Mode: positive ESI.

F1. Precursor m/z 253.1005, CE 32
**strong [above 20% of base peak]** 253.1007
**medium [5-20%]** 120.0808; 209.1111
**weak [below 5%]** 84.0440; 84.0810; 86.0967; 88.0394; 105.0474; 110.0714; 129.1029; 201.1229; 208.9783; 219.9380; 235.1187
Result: Ion formula probably C12H17N2O2S+. Estimated probability 0.66. Retention time: 3.5 min.
Peak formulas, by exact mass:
  84.0440 = C4H6NO+
  84.0810 = C5H10N+
  86.0967 = C5H12N+
  88.0394 = C3H6NO2+
  105.0474 = C3H9N2S+
  120.0808 = C8H10N+
  129.1029 = C6H13N2O+
  209.1111 = C11H17N2S+ (CO2 lost)
  253.1007 = C12H17N2O2S+ precursor

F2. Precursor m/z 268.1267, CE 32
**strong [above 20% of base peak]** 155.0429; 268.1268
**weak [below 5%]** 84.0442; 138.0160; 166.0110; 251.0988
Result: Ion C10H19N3NaO4+, likely [M+Na]+ of C10H19N3O4; structure open. Class: Carboxylic acids and derivatives. Estimated probability 0.98. Retention time: 3.5 min.
Peak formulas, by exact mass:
  138.0160 = C4H5NNaO3+
  155.0429 = C4H8N2NaO3+
  268.1268 = C10H19N3NaO4+ precursor

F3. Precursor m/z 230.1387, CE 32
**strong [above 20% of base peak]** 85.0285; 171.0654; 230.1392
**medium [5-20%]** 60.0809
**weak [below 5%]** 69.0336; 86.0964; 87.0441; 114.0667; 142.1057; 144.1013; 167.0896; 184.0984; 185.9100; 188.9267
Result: acylcarnitine; CAR 4:1; C11H19NO4; [M+H]+. The chain is known only by its carbons and double bonds. Retention time: 3.4 min.
Peak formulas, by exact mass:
  60.0809 = C3H10N+
  85.0285 = C4H5O2+
  171.0654 = C8H11O4+ (C3H9N lost)
  230.1392 = C11H20NO4+ precursor

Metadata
MS platform: Thermo Q Exactive HF-X Orbitrap
Run type: pooled QC
Sample: chromatography: Reversed phase; Acquity UPLC HSS T3 C18 (100 x 2.1mm, 1.8um); material: Seminal plasma
Data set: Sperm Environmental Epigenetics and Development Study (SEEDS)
